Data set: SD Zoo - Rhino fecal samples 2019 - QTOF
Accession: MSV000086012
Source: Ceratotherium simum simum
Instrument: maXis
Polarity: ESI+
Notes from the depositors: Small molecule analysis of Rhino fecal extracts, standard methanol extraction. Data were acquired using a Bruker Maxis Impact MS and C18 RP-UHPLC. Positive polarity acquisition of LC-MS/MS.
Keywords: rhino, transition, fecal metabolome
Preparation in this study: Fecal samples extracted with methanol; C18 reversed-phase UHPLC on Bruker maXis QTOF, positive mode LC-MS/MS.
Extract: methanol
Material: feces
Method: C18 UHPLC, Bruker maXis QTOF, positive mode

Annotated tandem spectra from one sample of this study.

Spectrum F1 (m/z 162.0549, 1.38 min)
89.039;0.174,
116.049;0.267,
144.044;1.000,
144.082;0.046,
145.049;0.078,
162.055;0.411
C9H8NO2+; most likely C9H7NO2 as [M+H]+. No structure assigned. Estimated probability 1.00.
Ranked candidates for C9H7NO2 [M+H]+: 0.19 2,4-Quinolinediol, Oc1cc(O)c2ccccc2n1; 0.06 2,8-Quinolinediol, O=c1ccc2cccc(O)c2[nH]1; 0.04 quinoline-2,6-diol, Oc1ccc2nc(O)ccc2c1; 0.04 7-hydroxy-1H-quinolin-2-one, O=c1ccc2ccc(O)cc2[nH]1; 0.67 other

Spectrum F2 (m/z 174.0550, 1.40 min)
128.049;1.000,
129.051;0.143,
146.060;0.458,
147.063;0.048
The ion is C10H8NO2+. Class: Indoles and derivatives. Estimated probability 1.00.
Ranked candidates for C10H9NO3 [M+H-H2O]+: 0.30 (2-oxo-2,3-dihydro-1H-indol-3-yl)acetic acid, O=C(O)CC1C(O)=Nc2ccccc21; 0.70 other

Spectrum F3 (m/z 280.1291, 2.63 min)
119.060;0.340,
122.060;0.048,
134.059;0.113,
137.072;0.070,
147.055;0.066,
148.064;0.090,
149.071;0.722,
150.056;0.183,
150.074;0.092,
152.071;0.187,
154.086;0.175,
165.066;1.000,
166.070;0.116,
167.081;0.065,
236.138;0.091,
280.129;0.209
The ion is C13H18N3O4+. Estimated probability 0.93.
Ranked candidates for C13H17N3O4 [M+H]+: 0.12 Cc1ncc(CO)c(C=NN2CCCC2C(=O)O)c1O (in silico); 0.88 other

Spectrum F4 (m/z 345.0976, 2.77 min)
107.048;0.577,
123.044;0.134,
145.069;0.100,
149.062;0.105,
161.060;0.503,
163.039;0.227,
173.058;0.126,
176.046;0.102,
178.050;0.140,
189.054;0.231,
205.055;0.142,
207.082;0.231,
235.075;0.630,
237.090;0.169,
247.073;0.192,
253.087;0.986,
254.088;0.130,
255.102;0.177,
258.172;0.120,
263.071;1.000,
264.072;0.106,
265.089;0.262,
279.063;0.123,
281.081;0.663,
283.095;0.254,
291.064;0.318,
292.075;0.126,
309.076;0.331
C18H17O7+; most likely C18H16O7 as [M+H]+. No structure assigned. Estimated probability 0.94.

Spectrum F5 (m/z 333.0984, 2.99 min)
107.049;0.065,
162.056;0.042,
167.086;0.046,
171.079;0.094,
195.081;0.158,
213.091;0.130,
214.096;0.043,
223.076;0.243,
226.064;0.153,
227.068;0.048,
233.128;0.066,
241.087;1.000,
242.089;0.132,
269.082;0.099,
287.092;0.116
C17H17O7+; most likely C17H16O7 as [M+H]+. No structure assigned. Estimated probability 0.97.

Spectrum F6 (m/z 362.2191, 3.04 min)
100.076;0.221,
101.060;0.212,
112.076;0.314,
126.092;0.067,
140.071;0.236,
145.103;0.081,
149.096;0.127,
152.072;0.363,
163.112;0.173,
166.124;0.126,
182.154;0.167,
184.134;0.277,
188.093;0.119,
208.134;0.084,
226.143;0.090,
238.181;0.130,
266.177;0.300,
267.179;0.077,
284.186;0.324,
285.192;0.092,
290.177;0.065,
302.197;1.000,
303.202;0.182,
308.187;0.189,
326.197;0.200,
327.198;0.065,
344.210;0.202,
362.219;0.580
C17H32NO7+; most likely C17H31NO7 as [M+H]+. No structure assigned. Estimated probability 0.98.

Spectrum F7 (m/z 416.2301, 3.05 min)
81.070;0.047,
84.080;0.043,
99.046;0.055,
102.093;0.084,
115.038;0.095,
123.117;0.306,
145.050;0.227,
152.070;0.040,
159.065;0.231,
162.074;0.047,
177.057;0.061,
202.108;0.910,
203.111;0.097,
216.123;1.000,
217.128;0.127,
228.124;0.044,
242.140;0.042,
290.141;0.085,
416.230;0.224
C20H34NO8+; most likely C20H33NO8 as [M+H]+. No structure assigned. Estimated probability 0.90.
Ranked candidates for C20H33NO8 [M+H]+: 0.21 COC(=O)CCC(=O)OC1CC(C)(C)N(CCOC(=O)CCC(=O)O)C(C)(C)C1 (in silico); 0.79 other

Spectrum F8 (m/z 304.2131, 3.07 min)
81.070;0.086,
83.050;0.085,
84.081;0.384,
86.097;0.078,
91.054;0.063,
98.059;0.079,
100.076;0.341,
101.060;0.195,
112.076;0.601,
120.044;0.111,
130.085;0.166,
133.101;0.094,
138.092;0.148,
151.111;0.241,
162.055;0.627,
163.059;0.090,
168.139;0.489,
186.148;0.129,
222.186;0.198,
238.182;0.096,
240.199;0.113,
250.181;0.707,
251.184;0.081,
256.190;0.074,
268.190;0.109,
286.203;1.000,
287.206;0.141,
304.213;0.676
C15H30NO5+; most likely C15H29NO5 as [M+H]+. No structure assigned. Class: Fatty Acyls. Estimated probability 0.99.
Ranked candidates for C15H29NO5 [M+H]+: 0.11 O=C(O)CCCCCCCC(O)CNCCCCC(=O)O (in silico); 0.89 other

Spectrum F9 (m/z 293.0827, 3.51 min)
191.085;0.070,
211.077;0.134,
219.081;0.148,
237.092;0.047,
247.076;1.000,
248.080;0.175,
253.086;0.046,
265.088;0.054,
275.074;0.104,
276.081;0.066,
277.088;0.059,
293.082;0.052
The ion is C18H13O4+. Estimated probability 1.00.
Ranked candidates for C18H12O4 [M+H]+: 0.06 2,3-bis(4-hydroxyphenyl)cyclohexa-2,5-diene-1,4-dione, O=C1C=CC(=O)C(c2ccc(O)cc2)=C1c1ccc(O)cc1; 0.04 4,5,9-trihydroxy-2-methylbenzo[b]fluoren-10-one, Cc1cc(O)c2c(c1)C=C1C(=O)c3c(O)cccc3C(O)=C12; 0.90 other

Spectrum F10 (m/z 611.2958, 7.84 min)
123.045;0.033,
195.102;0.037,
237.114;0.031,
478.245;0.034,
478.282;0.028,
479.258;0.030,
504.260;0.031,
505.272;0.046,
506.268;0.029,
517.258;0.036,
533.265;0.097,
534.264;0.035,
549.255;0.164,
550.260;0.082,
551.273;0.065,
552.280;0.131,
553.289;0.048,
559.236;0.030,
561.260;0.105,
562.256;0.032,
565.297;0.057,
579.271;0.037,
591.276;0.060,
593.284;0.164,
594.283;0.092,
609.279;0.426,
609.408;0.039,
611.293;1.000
No confident match or formula.

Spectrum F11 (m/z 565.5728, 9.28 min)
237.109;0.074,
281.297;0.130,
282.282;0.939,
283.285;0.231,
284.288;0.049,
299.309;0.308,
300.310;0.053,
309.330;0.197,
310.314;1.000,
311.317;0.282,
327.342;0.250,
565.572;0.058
No annotation.

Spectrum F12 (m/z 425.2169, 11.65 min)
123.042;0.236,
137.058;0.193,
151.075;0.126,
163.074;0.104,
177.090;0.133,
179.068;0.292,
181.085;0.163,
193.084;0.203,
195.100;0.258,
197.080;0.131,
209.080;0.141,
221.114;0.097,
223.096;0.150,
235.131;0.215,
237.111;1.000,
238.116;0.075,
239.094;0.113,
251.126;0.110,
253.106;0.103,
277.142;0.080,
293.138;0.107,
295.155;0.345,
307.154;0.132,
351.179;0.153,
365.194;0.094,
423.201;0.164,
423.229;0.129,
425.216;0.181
C20H34NaO8+; most likely C20H34O8 as [M+Na]+. No structure assigned. Estimated probability 0.91.
